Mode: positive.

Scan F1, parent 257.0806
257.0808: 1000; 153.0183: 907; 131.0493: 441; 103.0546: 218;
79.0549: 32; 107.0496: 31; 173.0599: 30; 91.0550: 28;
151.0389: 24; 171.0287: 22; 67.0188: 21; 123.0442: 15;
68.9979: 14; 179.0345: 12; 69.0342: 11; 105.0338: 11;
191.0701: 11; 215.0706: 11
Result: Neutral formula C15H12O4 ([M+H]+); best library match Pinocembrin, SMILES O=C1CC(c2ccccc2)Oc2cc(O)cc(O)c21. Belongs to Phenylpropanoids and polyketides > Flavonoids. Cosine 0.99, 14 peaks. Energy setting: 27.5.

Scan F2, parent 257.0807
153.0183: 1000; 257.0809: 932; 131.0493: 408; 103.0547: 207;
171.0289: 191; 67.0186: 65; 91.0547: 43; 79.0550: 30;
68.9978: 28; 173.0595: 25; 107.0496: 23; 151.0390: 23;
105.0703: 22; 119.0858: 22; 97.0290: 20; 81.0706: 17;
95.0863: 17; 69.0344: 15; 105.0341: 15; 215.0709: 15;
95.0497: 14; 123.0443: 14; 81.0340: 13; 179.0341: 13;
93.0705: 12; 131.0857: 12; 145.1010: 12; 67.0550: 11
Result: [M+H]+ of Pinocembrin (C15H12O4); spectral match. O=C1CC(c2ccccc2)Oc2cc(O)cc(O)c21 No standard was run, so an isomer is possible. Class: Phenylpropanoids and polyketides / Flavonoids. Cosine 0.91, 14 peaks. Energy setting: 27.5.

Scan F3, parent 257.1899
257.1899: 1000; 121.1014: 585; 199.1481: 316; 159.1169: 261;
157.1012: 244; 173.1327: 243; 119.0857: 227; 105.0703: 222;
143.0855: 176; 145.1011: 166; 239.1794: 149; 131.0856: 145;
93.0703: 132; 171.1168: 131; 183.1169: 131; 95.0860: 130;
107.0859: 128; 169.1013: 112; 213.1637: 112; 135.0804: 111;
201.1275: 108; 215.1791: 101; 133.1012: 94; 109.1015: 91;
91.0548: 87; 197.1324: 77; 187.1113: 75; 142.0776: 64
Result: Ion formula C18H25O+; adduct and structure open. Class: Prenol lipids. Energy setting: 27.5.

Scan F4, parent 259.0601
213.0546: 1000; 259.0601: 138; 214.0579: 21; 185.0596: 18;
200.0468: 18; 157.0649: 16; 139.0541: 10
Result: Likely formula C14H10O5 ([M+H]+, ion C14H11O5+). Energy setting: 27.5.
Structure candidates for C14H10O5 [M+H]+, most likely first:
  0.30 Alternariol, Cc1cc(O)cc2oc(=O)c3c(O)cc(O)cc3c12
  0.07 Norrubrofusarin, Cc1cc(O)c2c(O)c3c(O)cc(=O)cc3cc2o1
  0.63 not listed

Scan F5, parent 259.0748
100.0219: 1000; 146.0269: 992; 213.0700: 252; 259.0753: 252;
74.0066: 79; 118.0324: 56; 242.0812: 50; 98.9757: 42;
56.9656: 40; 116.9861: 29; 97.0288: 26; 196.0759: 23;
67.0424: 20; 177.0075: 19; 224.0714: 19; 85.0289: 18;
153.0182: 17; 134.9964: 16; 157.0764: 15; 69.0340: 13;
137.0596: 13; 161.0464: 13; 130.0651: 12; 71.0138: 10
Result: Ion formula C10H15N2O4S+; adduct and structure open. Class: Carboxylic acids and derivatives. Energy setting: 27.5.

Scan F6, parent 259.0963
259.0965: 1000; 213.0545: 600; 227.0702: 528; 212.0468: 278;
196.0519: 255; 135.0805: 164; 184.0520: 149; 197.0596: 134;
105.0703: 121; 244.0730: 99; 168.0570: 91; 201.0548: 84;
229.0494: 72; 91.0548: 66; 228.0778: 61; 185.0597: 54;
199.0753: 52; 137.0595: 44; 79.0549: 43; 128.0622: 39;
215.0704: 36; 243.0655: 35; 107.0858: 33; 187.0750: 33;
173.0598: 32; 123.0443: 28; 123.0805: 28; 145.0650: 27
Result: Ion formula C15H15O4+; adduct and structure open. Energy setting: 27.5.

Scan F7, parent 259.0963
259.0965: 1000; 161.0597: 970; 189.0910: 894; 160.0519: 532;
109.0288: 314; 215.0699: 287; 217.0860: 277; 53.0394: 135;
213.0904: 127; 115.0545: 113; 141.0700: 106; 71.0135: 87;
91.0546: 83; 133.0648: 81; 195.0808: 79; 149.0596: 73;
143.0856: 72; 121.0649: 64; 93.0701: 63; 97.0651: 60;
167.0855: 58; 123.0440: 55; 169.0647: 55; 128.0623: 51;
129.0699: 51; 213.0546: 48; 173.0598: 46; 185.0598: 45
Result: Ion formula C15H15O4+; adduct and structure open. Energy setting: 27.5.

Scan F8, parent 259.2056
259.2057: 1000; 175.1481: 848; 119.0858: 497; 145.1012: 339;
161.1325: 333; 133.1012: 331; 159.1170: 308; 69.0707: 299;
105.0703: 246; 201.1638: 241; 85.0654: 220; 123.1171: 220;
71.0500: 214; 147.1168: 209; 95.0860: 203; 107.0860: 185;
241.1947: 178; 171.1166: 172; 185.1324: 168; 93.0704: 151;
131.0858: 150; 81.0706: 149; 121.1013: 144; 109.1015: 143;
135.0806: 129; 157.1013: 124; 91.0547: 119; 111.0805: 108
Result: Ion formula C18H27O+; adduct and structure open. Class: Prenol lipids. Energy setting: 27.5.

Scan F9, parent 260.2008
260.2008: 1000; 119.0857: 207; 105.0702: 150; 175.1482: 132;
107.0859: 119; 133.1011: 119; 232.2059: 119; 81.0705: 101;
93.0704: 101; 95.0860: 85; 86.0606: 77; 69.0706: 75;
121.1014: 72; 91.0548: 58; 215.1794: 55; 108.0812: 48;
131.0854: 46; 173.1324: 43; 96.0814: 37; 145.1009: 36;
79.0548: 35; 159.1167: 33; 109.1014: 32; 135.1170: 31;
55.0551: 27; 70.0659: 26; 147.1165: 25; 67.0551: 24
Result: Ion formula C17H26NO+; adduct and structure open. Energy setting: 27.5.

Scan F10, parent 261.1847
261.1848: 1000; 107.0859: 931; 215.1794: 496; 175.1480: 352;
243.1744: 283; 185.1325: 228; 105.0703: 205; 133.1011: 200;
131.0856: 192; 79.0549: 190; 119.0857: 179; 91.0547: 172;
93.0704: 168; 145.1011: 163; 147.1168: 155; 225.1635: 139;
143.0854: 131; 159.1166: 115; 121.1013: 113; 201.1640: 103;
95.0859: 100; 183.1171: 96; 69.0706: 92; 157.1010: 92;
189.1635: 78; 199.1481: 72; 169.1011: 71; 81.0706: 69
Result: Ion formula C17H25O2+; adduct and structure open. Energy setting: 27.5.

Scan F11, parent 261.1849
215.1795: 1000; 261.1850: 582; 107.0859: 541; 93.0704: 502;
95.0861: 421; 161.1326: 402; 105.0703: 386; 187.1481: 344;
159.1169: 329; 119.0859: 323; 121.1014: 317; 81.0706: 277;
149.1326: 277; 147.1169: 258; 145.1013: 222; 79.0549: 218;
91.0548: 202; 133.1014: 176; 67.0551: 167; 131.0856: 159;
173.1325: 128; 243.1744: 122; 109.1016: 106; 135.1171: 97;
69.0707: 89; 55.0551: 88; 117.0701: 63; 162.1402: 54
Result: Main product ions: 215.1795 C16H23+, 107.0859 C8H11+, 95.0861 C7H11+, 93.0704 C7H9+. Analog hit: Androsterone | CC12CCC3C(CCC4CC(O)CCC43C)C1CCC2=O | [M+H]+ | delta -30.0470 | -C2H6. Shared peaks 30, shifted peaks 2. Likely C17H24O2, observed as [M+H]+. The formula is firmer than the structure. Energy setting: 27.5.

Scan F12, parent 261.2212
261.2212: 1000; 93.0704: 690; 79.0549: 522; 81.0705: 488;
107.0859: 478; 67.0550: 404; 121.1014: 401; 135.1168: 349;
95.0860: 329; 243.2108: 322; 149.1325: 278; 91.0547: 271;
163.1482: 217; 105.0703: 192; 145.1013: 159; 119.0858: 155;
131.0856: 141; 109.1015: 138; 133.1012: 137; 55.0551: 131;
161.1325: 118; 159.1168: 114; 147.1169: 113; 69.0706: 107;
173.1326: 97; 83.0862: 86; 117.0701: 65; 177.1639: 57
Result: Fragment formulas: 93.0704 C7H9+, 79.0549 C6H7+. Ion formula C18H29O+; adduct and structure open. Energy setting: 27.5.

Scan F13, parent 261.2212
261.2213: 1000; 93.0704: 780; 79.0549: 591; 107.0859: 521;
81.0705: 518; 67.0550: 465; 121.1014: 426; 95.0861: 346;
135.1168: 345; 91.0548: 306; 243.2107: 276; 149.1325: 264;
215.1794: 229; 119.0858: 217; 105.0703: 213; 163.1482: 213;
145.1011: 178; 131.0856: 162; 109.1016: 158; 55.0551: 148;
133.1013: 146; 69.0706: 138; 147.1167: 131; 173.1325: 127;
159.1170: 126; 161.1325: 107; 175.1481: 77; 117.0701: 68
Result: Ion formula C18H29O+; adduct and structure open. Energy setting: 27.5.

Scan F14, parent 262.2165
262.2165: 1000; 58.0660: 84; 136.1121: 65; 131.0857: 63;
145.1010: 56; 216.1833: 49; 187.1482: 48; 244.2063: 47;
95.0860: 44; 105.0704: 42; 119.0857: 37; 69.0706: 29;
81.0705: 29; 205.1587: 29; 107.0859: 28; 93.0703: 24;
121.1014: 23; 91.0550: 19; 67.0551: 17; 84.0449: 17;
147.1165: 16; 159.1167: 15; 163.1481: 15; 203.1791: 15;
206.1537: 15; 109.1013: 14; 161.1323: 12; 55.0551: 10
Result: Fragment formulas: 244.2063 C17H26N+, 187.1482 C14H19+, 145.1010 C11H13+, 136.1121 C9H14N+, 131.0857 C10H11+, 58.0660 C3H8N+. Ion formula C17H28NO+; adduct and structure open. Energy setting: 27.5.

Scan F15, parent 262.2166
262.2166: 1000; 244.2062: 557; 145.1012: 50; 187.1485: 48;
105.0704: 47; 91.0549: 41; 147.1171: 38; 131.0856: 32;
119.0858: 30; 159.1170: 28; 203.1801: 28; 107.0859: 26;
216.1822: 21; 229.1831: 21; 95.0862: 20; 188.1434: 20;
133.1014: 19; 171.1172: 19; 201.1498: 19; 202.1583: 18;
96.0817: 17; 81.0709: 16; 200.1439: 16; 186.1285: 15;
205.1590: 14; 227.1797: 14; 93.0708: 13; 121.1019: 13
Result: Ion formula C17H28NO+; adduct and structure open. Energy setting: 27.5.

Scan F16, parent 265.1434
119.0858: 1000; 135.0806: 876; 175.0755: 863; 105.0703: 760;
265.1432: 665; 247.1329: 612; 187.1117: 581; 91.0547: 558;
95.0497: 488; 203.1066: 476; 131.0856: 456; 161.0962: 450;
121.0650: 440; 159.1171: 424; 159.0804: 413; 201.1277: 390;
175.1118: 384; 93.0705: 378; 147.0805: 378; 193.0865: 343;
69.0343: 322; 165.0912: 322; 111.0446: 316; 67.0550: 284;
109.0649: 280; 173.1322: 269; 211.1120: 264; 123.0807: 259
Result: Ion formula C15H21O4+; adduct and structure open. Energy setting: 27.5.

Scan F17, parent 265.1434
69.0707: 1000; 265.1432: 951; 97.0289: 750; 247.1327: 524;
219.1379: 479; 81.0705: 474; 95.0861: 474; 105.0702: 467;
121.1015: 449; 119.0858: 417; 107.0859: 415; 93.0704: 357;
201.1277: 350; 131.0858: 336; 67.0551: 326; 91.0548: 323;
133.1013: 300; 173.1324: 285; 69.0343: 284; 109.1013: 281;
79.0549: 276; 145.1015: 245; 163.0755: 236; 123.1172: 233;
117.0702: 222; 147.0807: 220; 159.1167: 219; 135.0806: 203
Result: Assigned ions: 247.1327 C15H19O3+, 219.1379 C14H19O2+, 97.0289 C5H5O2+, 95.0861 C7H11+, 81.0705 C6H9+, 69.0707 C5H9+. Ion formula C15H21O4+; adduct and structure open. Energy setting: 27.5.

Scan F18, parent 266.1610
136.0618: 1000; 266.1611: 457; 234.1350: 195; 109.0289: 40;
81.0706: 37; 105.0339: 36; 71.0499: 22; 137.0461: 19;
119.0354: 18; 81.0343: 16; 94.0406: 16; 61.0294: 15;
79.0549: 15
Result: Likely formula C12H19N5O2 ([M+H]+, ion C12H20N5O2+). Class: Imidazopyrimidines. Energy setting: 27.5.

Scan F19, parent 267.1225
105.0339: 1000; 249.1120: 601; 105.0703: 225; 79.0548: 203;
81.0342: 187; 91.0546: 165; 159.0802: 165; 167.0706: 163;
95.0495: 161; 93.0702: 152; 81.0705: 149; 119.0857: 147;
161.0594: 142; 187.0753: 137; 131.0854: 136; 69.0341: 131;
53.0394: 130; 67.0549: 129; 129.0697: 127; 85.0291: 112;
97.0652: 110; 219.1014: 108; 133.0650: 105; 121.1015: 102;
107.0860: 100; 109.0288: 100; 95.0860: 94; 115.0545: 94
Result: Peaks explained: 249.1120 C14H17O4+, 105.0703 C8H9+, 105.0339 C7H5O+, 91.0546 C7H7+, 81.0342 C5H5O+, 79.0548 C6H7+. Ion formula C14H19O5+; adduct and structure open. Energy setting: 27.5.

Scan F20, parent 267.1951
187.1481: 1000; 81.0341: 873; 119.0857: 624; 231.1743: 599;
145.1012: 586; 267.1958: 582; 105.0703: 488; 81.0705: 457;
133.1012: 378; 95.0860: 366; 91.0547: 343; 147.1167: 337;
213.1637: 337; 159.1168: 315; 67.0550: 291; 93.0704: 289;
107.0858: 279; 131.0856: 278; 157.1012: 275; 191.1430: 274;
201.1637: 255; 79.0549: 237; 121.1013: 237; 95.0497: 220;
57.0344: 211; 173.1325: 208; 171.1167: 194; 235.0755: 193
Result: Ion formula C16H27O3+; adduct and structure open. Energy setting: 27.5.

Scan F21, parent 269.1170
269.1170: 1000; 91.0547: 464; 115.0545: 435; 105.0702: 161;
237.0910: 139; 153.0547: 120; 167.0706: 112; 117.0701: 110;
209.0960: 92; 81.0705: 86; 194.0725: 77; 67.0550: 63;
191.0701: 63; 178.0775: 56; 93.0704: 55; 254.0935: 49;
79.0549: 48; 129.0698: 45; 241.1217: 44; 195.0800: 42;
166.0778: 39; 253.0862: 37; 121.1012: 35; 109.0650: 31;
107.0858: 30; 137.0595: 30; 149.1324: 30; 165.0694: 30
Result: Ion formula C17H17O3+; adduct and structure open. Energy setting: 27.5.

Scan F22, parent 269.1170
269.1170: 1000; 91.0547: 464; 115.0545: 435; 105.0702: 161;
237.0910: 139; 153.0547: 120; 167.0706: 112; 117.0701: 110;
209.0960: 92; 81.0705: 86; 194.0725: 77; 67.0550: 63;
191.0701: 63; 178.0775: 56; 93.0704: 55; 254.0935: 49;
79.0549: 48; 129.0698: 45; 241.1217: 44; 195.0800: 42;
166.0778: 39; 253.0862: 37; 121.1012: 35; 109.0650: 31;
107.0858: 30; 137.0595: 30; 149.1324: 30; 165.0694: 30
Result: Ion formula C17H17O3+; adduct and structure open. Energy setting: 27.5.

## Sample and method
Species named by the depositors: Carya illinoinensis
Instrument: Q Exactive
Dataset: Reference metabolome of Carya illinoinensis, several tissues, redundant spectra removed
